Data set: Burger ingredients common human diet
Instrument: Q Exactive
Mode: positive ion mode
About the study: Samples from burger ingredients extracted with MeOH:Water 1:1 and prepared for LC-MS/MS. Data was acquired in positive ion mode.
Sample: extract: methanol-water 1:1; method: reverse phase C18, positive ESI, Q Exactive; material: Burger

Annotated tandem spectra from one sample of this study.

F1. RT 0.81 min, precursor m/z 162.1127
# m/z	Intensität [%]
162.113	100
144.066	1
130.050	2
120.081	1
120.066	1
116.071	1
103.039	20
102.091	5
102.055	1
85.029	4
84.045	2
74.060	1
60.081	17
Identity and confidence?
Composition C7H16NO3+; not identified further.
Annotated peaks: 162.113 = C7H16NO3+ (precursor); 116.071 = C5H10NO2+ loss of C2H6O; 103.039 = C4H7O3+ loss of C3H9N; 102.091 = C5H12NO+ loss of C2H4O2; 85.029 = C4H5O2+ loss of C3H11NO; 84.045 = C4H6NO+ loss of C3H10O2; 60.081 = C3H10N+ loss of C4H6O3

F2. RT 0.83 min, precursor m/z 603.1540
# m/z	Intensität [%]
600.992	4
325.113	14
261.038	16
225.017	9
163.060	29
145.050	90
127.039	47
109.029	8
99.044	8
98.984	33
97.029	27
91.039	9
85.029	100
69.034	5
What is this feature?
The ion is best explained as C18H36O20P+.
Annotated peaks: 325.113 = C12H21O10+; 261.038 = C6H14O9P+; 225.017 = C6H10O7P+; 163.060 = C6H11O5+; 145.050 = C6H9O4+; 127.039 = C6H7O3+; 109.029 = C6H5O2+; 99.044 = C5H7O2+; 98.984 = H4O4P+; 97.029 = C5H5O2+; 91.039 = C3H7O3+; 85.029 = C4H5O2+; 69.034 = C4H5O+

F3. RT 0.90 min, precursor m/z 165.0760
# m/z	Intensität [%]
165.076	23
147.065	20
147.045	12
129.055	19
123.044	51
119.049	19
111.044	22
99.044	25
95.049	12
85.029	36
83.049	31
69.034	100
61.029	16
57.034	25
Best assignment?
Composition C6H13O5+; not identified further. Class: Organooxygen compounds.
Annotated peaks: 165.076 = C6H13O5+ (precursor); 147.065 = C6H11O4+ loss of H2O; 129.055 = C6H9O3+ loss of 2 H2O; 111.044 = C6H7O2+ loss of 3 H2O; 99.044 = C5H7O2+ loss of CH6O3; 85.029 = C4H5O2+ loss of C2H8O3; 83.049 = C5H7O+ loss of CH6O4; 69.034 = C4H5O+ loss of C2H8O4; 61.029 = C2H5O2+ loss of C4H8O3; 57.034 = C3H5O+ loss of C3H8O4

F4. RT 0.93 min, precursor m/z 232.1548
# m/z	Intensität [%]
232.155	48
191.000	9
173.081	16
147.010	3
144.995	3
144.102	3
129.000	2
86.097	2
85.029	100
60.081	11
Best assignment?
[M+H]+ of CAR 4:0, C11H21NO4 (rule-based lipid annotation).
Annotated peaks: 232.155 = C11H22NO4+ (precursor); 173.081 = C8H13O4+ loss of C3H9N; 85.029 = C4H5O2+ loss of C7H17NO2; 60.081 = C3H10N+ loss of C8H12O4

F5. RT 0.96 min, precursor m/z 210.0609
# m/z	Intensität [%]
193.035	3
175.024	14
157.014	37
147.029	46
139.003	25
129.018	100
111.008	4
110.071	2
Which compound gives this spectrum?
Level 2: Citric acid | C6H8O7 | [M+NH4]+ | O=C(O)CC(O)(CC(=O)O)C(=O)O Regioisomers cannot be ruled out by MS2. Class: Carboxylic acids and derivatives.
Annotated peaks: 193.035 = C6H9O7+ loss of NH3; 175.024 = C6H7O6+ loss of H2O + NH3; 157.014 = C6H5O5+ loss of 2 H2O + NH3; 147.029 = C5H7O5+ loss of CH5NO2; 129.018 = C5H5O4+ loss of CH7NO3; 111.008 = C5H3O3+ loss of CH9NO4

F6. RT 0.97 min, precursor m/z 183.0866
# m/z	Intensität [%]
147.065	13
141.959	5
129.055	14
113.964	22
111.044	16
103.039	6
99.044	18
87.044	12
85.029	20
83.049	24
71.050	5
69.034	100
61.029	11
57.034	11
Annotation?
Formula C6H14O6, ion [M+H]+. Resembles Mannitol (OCC(O)C(O)C(O)C(O)CO) but not peak for peak; possibly an isomer. Belongs to Organooxygen compounds.
Annotated peaks: 147.065 = C6H11O4+ loss of 2 H2O; 129.055 = C6H9O3+ loss of 3 H2O; 111.044 = C6H7O2+ loss of H8O4; 103.039 = C4H7O3+ loss of C2H8O3; 99.044 = C5H7O2+ loss of CH8O4; 87.044 = C4H7O2+ loss of C2H8O4; 85.029 = C4H5O2+ loss of C2H10O4; 83.049 = C5H7O+ loss of CH8O5; 71.050 = C4H7O+ loss of C2H8O5; 69.034 = C4H5O+ loss of C2H10O5; 61.029 = C2H5O2+ loss of C4H10O4; 57.034 = C3H5O+ loss of C3H10O5

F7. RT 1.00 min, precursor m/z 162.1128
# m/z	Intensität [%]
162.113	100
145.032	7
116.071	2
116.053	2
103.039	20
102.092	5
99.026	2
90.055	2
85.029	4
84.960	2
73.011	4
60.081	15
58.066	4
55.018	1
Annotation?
Composition C7H16NO3+; not identified further.
Annotated peaks: 162.113 = C7H16NO3+ (precursor); 116.071 = C5H10NO2+ loss of C2H6O; 103.039 = C4H7O3+ loss of C3H9N; 102.092 = C5H12NO+ loss of C2H4O2; 90.055 = C3H8NO2+ loss of C4H8O; 85.029 = C4H5O2+ loss of C3H11NO; 60.081 = C3H10N+ loss of C4H6O3; 58.066 = C3H8N+ loss of C4H8O3; 55.018 = C3H3O+ loss of C4H13NO2

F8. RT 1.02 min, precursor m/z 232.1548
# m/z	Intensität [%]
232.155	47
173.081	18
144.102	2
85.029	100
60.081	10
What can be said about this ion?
Lipid CAR 4:0 (C11H22NO4, [M]+), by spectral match. (acylcarnitine).
Annotated peaks: 232.155 = C11H22NO4+ (precursor); 173.081 = C8H13O4+ loss of C3H9N; 144.102 = C7H14NO2+ loss of C4H8O2; 85.029 = C4H5O2+ loss of C7H17NO2; 60.081 = C3H10N+ loss of C8H12O4

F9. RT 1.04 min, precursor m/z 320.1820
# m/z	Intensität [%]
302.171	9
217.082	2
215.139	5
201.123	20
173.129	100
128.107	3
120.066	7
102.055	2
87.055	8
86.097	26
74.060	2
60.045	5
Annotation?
C13H26N3O6+; most likely C13H25N3O6 as [M+H]+. No structure assigned. Class: Polypeptides.
Annotated peaks: 302.171 = C13H24N3O5+ loss of H2O; 215.139 = C10H19N2O3+ loss of C3H7NO3; 201.123 = C9H17N2O3+ loss of C4H9NO3; 173.129 = C8H17N2O2+ loss of C5H9NO4; 120.066 = C4H10NO3+; 87.055 = C3H7N2O+; 86.097 = C5H12N+; 60.045 = C2H6NO+
Candidates for C13H25N3O6 [M+H]+, with the chance of each: Ser-Ile-Thr, CCC(C)C(NC(=O)C(N)CO)C(=O)NC(C(=O)O)C(C)O 43%; Ser-Leu-Thr, CC(C)CC(NC(=O)C(N)CO)C(=O)NC(C(=O)O)C(C)O 7%; something else 50%

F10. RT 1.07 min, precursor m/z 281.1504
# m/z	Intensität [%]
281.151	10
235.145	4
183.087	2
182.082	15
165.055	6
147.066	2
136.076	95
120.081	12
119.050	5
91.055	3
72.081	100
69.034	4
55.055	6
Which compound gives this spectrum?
[M+H]+ of C14H20N2O4. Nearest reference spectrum Val-Tyr, CC(C)C(N)C(=O)NC(Cc1ccc(O)cc1)C(=O)O; the fit is partial, so an isomer is as likely. Ambiguous: Tyrosyl-Valine (CC(C)C(NC(=O)C(N)Cc1ccc(O)cc1)C(=O)O) fits too. Class: Organic acids and derivatives > Carboxylic acids and derivatives.
Annotated peaks: 281.151 = C14H21N2O4+ (precursor); 235.145 = C13H19N2O2+ loss of CH2O2; 182.082 = C9H12NO3+ loss of C5H9NO; 165.055 = C9H9O3+ loss of C5H12N2O; 136.076 = C8H10NO+ loss of C6H11NO3; 119.050 = C8H7O+ loss of C6H14N2O3; 91.055 = C7H7+ loss of C7H14N2O4; 72.081 = C4H10N+; 55.055 = C4H7+

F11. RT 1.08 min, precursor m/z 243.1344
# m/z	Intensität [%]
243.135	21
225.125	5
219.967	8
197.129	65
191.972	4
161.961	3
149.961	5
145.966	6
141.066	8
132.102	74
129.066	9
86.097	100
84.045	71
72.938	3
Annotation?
Level 3: related to the [M+H]+ ion of Pyroglutamylvaline, CC(C)C(NC(=O)C1CCC(=O)N1)C(=O)O, with +CH2 (+14.0157 Da). Likely C11H18N2O4, observed as [M+H]+. Suggests one more CH2 (methylated form or homolog). Treat the relationship as a lead only.
Annotated peaks: 243.135 = C11H19N2O4+ (precursor); 197.129 = C10H17N2O2+ loss of CH2O2; 132.102 = C6H14NO2+ loss of C5H5NO2; 129.066 = C5H9N2O2+ loss of C6H10O2; 86.097 = C5H12N+ loss of C6H7NO4; 84.045 = C4H6NO+ loss of C7H13NO3

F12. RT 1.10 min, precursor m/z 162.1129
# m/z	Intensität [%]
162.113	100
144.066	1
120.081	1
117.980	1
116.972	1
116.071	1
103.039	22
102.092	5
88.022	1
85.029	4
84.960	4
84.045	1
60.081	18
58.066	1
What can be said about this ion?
Composition C7H16NO3+; not identified further. Class: Organonitrogen compounds.
Annotated peaks: 162.113 = C7H16NO3+ (precursor); 116.071 = C5H10NO2+ loss of C2H6O; 103.039 = C4H7O3+ loss of C3H9N; 102.092 = C5H12NO+ loss of C2H4O2; 85.029 = C4H5O2+ loss of C3H11NO; 60.081 = C3H10N+ loss of C4H6O3

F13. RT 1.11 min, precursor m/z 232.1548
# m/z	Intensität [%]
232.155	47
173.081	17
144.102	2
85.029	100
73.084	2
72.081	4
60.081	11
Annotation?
[M]+ of CAR 4:0, C11H22NO4; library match, given at the level the spectrum supports. Branching and the place of the chain on the backbone are not determined. Compound class: acylcarnitine.
Annotated peaks: 232.155 = C11H22NO4+ (precursor); 173.081 = C8H13O4+ loss of C3H9N; 144.102 = C7H14NO2+ loss of C4H8O2; 85.029 = C4H5O2+ loss of C7H17NO2; 60.081 = C3H10N+ loss of C8H12O4

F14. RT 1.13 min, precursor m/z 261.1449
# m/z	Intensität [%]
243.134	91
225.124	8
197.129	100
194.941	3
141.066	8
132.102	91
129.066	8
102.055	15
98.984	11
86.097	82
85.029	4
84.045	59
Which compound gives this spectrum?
C11H21N2O5+; most likely C11H20N2O5 as [M+H]+. No structure assigned. Class: Carboxylic acids and derivatives.
Annotated peaks: 243.134 = C11H19N2O4+ loss of H2O; 225.124 = C11H17N2O3+ loss of 2 H2O; 197.129 = C10H17N2O2+ loss of CH2O2 + H2O; 141.066 = C6H9N2O2+ loss of C5H12O3; 132.102 = C6H14NO2+ loss of C5H7NO3; 129.066 = C5H9N2O2+ loss of C6H12O3; 102.055 = C4H8NO2+ loss of C7H13NO3; 86.097 = C5H12N+ loss of C6H9NO5; 84.045 = C4H6NO+ loss of C7H15NO4
Candidates for C11H20N2O5 [M+H]+, with the chance of each: Glu-Leu, CC(C)CC(NC(=O)C(N)CCC(=O)O)C(=O)O 50%; glutamylisoleucine, CCC(C)C(NC(=O)C(N)CCC(=O)O)C(=O)O 4%; something else 46%

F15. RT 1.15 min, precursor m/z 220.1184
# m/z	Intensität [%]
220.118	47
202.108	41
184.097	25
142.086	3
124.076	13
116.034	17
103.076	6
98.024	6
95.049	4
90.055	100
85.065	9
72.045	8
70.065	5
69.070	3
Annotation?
C9H17NO5, seen as [M+H]+. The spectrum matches pantothenic acid, CC(C)(CO)C(O)C(=O)NCCC(=O)O (MSI level 2). Compound class: Organic oxygen compounds / Organooxygen compounds.
Annotated peaks: 220.118 = C9H18NO5+ (precursor); 202.108 = C9H16NO4+ loss of H2O; 184.097 = C9H14NO3+ loss of 2 H2O; 142.086 = C7H12NO2+ loss of C2H6O3; 124.076 = C7H10NO+ loss of C2H8O4; 116.034 = C4H6NO3+ (*C(=O)NCCC(=O)O); 103.076 = C5H11O2+ (*C(O)C(C)(C)CO); 98.024 = C4H4NO2+ loss of C5H14O3; 95.049 = C6H7O+ loss of C3H11NO4; 90.055 = C3H8NO2+ loss of C6H10O3; 85.065 = C5H9O+ loss of C4H9NO4; 72.045 = C3H6NO+ loss of C6H12O4; 69.070 = C5H9+ loss of C4H9NO5

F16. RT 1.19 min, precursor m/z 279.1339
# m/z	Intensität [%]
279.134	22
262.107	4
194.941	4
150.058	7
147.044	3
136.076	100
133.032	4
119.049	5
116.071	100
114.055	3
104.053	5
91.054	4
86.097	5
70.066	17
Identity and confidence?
[M+H]+, C14H18N2O4, NC(Cc1ccc(O)cc1)C(=O)N1CCCC1C(=O)O, tyrosyl-proline [level 2]. Class: Organic acids and derivatives / Carboxylic acids and derivatives.
Annotated peaks: 279.134 = C14H19N2O4+ (precursor); 262.107 = C14H16NO4+ loss of NH3; 147.044 = C9H7O2+ loss of C5H12N2O2; 136.076 = C8H10NO+ tyrosine immonium; 119.049 = C8H7O+ loss of C6H12N2O3; 116.071 = C5H10NO2+ (*N1CCCC1C(=O)O); 114.055 = C5H8NO2+ (*N1CCCC1C(=O)O); 91.054 = C7H7+ benzyl/tropylium; 86.097 = C5H12N+ loss of C9H7NO4; 70.066 = C4H8N+ pyrrolinium (proline/pyrrolidine immonium)

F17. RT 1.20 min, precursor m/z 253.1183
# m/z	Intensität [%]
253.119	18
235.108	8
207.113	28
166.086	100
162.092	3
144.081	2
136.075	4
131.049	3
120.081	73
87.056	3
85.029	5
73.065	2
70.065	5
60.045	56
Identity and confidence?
Level 3: C12H16N2O4 | [M+H]+ | Ser-phe or isomer | NC(CO)C(=O)NC(Cc1ccccc1)C(=O)O. Class: Organic acids and derivatives > Carboxylic acids and derivatives.
Annotated peaks: 253.119 = C12H17N2O4+ (precursor); 235.108 = C12H15N2O3+ loss of H2O; 207.113 = C11H15N2O2+ loss of CH2O2; 166.086 = C9H12NO2+ loss of C3H5NO2; 162.092 = C10H12NO+ loss of C2H5NO3; 144.081 = C10H10N+ loss of C2H7NO4; 136.075 = C8H10NO+ loss of C4H7NO3; 131.049 = C9H7O+ loss of C3H10N2O3; 120.081 = C8H10N+ loss of C4H7NO4; 87.056 = C3H7N2O+ loss of C9H10O3; 85.029 = C4H5O2+ loss of C8H12N2O2; 70.065 = C4H8N+ loss of C8H9NO4; 60.045 = C2H6NO+ loss of C10H11NO3

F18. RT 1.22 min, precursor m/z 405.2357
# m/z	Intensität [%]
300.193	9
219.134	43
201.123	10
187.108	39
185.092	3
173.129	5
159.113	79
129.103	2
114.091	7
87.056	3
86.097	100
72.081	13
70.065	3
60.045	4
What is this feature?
C17H33N4O7+; most likely C17H32N4O7 as [M+H]+. No structure assigned. Class: Polypeptides.
Annotated peaks: 300.193 = C14H26N3O4+ loss of C3H7NO3; 219.134 = C9H19N2O4+ loss of C8H14N2O3; 201.123 = C9H17N2O3+; 187.108 = C8H15N2O3+; 173.129 = C8H17N2O2+; 159.113 = C7H15N2O2+; 114.091 = C6H12NO+; 86.097 = C5H12N+; 72.081 = C4H10N+
Candidates for C17H32N4O7 [M+H]+, with the chance of each: CC(C)CC(NC(=O)C(NC(=O)C(N)CO)C(C)C)C(=O)NC(CO)C(=O)O 44%; CCC(C)C(NC(=O)C(NC(=O)C(N)CO)C(C)C)C(=O)NC(CO)C(=O)O (in silico) 4%; something else 52%

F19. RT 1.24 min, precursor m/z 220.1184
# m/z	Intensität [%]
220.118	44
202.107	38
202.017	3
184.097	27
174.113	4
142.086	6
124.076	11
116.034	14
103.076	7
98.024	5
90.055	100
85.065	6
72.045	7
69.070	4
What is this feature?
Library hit: pantothenic acid; C9H17NO5; [M+H]+; CC(C)(CO)C(O)C(=O)NCCC(=O)O. Stereochemistry is not determined. Belongs to Organooxygen compounds.
Annotated peaks: 220.118 = C9H18NO5+ (precursor); 202.107 = C9H16NO4+ loss of H2O; 184.097 = C9H14NO3+ loss of 2 H2O; 174.113 = C8H16NO3+ loss of CH2O2; 142.086 = C7H12NO2+ loss of C2H6O3; 124.076 = C7H10NO+ loss of C2H8O4; 116.034 = C4H6NO3+ (*C(=O)NCCC(=O)O); 103.076 = C5H11O2+ (*C(O)C(C)(C)CO); 98.024 = C4H4NO2+ loss of C5H14O3; 90.055 = C3H8NO2+ loss of C6H10O3; 85.065 = C5H9O+ loss of C4H9NO4; 72.045 = C3H6NO+ loss of C6H12O4; 69.070 = C5H9+ loss of C4H9NO5

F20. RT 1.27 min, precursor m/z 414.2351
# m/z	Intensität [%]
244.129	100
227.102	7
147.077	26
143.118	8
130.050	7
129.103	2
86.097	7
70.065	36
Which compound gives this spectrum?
C18H32N5O6+; most likely C18H31N5O6 as [M+H]+. No structure assigned. Class: Polypeptides.
Annotated peaks: 244.129 = C10H18N3O4+ loss of C8H14N2O2; 227.102 = C10H15N2O4+ loss of C8H17N3O2; 147.077 = C5H11N2O3+; 143.118 = C7H15N2O+; 130.050 = C5H8NO3+; 86.097 = C5H12N+; 70.065 = C4H8N+
Candidates for C18H31N5O6 [M+H]+, with the chance of each: CC(C)CC(NC(=O)CN)C(=O)N1CCCC1C(=O)NC(CCC(N)=O)C(=O)O (in silico) 6%; CCC(C)C(NC(=O)CN)C(=O)N1CCCC1C(=O)NC(CCC(N)=O)C(=O)O (in silico) 5%; something else 89%
